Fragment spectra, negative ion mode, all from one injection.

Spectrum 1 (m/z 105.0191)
# vs (> 50 %)
59.0135 [C2H3O2- loss of CH2O2]
Result: The ion is C3H5O4-. (p = 1.00). Observed at 12.7 min. CE 35.

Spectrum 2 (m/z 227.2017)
# m (4–15 %)
81.8853; 82.9321; 148.9727; 171.1709; 187.1818; 208.0340
# s (15–50 %)
166.9834; 227.2009 [C14H27O2- precursor]
# vs (> 50 %)
59.0135 [C2H3O2-]
Result: Ion C14H27O2-, likely [M-H]- of C14H28O2; structure open. Class: Fatty Acyls. (p = 0.93). Observed at 12.7 min. CE 35.
Chance of each structure for C14H28O2 [M-H]-: Dodecyl acetate, CCCCCCCCCCCCOC(C)=O (0.11) | Myristic acid, CCCCCCCCCCCCCC(=O)O (0.10) | none of these (0.79)

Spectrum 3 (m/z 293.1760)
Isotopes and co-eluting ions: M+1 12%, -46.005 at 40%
# s (15–50 %)
61.9064; 96.9689; 163.9783; 220.1461 [C14H20O2-•]
# vs (> 50 %)
221.1539 [C14H21O2- loss of C3H4O2]; 236.1049 [C13H16O4-•]
Result: The ion is C17H25O4-. (p = 1.00). Observed at 12.7 min. CE 35.

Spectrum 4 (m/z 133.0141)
# s (15–50 %)
63.0538; 71.0133 [C3H3O2- loss of CH2O3]; 88.0827; 101.1339; 115.0030 [C4H3O4- loss of H2O]; 130.9011
# vs (> 50 %)
59.0135 [C2H3O2- loss of C2H2O3]
Result: The ion is C4H5O5-. (p = 1.00). Observed at 12.7 min. CE 35.

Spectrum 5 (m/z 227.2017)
# m (4–15 %)
148.9727; 211.0273
# s (15–50 %)
166.9834; 227.2014 [C14H27O2- precursor]
# vs (> 50 %)
59.0135 [C2H3O2-]
Result: Ion C14H27O2-, likely [M-H]- of C14H28O2; structure open. Class: Fatty Acyls. (p = 0.94). Observed at 12.8 min. CE 35.
Chance of each structure for C14H28O2 [M-H]-: Dodecyl acetate, CCCCCCCCCCCCOC(C)=O (0.11) | Myristic acid, CCCCCCCCCCCCCC(=O)O (0.10) | none of these (0.79)

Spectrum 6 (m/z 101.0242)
# s (15–50 %)
56.0214; 65.9034
# vs (> 50 %)
59.0134 [C2H3O2- loss of C2H2O]
Result: The ion is C4H5O3-. (p = 0.97). Observed at 12.8 min. CE 35.

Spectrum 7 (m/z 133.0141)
# m (4–15 %)
79.9066; 93.1176
# s (15–50 %)
71.0134 [C3H3O2- loss of CH2O3]; 115.0030 [C4H3O4- loss of H2O]
# vs (> 50 %)
59.0135 [C2H3O2- loss of C2H2O3]
Result: The ion is C4H5O5-. (p = 0.99). Observed at 12.8 min. CE 35.

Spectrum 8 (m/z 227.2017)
# m (4–15 %)
79.9062; 97.9565; 133.8267; 139.9988; 148.9729; 180.9127
# s (15–50 %)
166.9832; 227.2013 [C14H27O2- precursor]
# vs (> 50 %)
59.0135 [C2H3O2-]
Result: Ion C14H27O2-, likely [M-H]- of C14H28O2; structure open. Class: Fatty Acyls. (p = 0.93). Observed at 12.9 min. CE 35.
Chance of each structure for C14H28O2 [M-H]-: Dodecyl acetate, CCCCCCCCCCCCOC(C)=O (0.11) | Myristic acid, CCCCCCCCCCCCCC(=O)O (0.10) | none of these (0.79)

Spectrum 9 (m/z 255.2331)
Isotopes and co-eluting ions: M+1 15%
# m (4–15 %)
156.9904
# vs (> 50 %)
59.0135 [C2H3O2-]; 255.2326 [C16H31O2- precursor]
Result: Ion C16H31O2-, likely [M-H]- of C16H32O2; structure open. Class: Fatty Acyls. (p = 0.94). Observed at 12.9 min. CE 35.
Chance of each structure for C16H32O2 [M-H]-: Palmitic acid, CCCCCCCCCCCCCCCC(=O)O (0.30) | Tetradecyl acetate, CCCCCCCCCCCCCCOC(C)=O (0.07) | none of these (0.63)

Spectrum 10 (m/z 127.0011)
# s (15–50 %)
56.9043; 77.0826; 106.1204
# vs (> 50 %)
59.0135 [C2H3O2- loss of CHNaO2]
Result: The ion is C3H4NaO4-. This ion alone may not settle the call. (p = 0.96). Observed at 12.9 min. CE 35.

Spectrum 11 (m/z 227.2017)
# m (4–15 %)
79.8948; 125.9281; 148.9724; 221.1498
# s (15–50 %)
166.9832; 227.2009 [C14H27O2- precursor]
# vs (> 50 %)
59.0135 [C2H3O2-]
Result: Ion C14H27O2-, likely [M-H]- of C14H28O2; structure open. Class: Fatty Acyls. (p = 0.94). Observed at 12.9 min. CE 35.
Chance of each structure for C14H28O2 [M-H]-: Dodecyl acetate, CCCCCCCCCCCCOC(C)=O (0.11) | Myristic acid, CCCCCCCCCCCCCC(=O)O (0.10) | none of these (0.79)

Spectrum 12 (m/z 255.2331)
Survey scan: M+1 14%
# m (4–15 %)
156.9906
# vs (> 50 %)
59.0135 [C2H3O2-]; 255.2325 [C16H31O2- precursor]
Result: The ion is C16H31O2-. (p = 0.99). Observed at 13.0 min. CE 35.
Chance of each structure for C16H32O2 [M-H]-: Tetradecyl acetate, CCCCCCCCCCCCCCOC(C)=O (0.15) | tetradecan-2-yl acetate, CCCCCCCCCCCCC(C)OC(C)=O (0.04) | tetradecan-7-yl acetate, CCCCCCCC(CCCCCC)OC(C)=O (0.04) | tetradecan-6-yl acetate, CCCCCCCCC(CCCCC)OC(C)=O (0.03) | none of these (0.74)

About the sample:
Sample origin: Vibrio cholerae
MS platform: Thermo Fusion Orbitrap
Study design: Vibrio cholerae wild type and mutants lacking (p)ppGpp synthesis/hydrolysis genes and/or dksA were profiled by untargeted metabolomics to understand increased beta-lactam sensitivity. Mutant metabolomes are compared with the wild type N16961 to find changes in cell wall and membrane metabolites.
Strain: N16961 background
Material: bacterial cells
Method: hilic neg
This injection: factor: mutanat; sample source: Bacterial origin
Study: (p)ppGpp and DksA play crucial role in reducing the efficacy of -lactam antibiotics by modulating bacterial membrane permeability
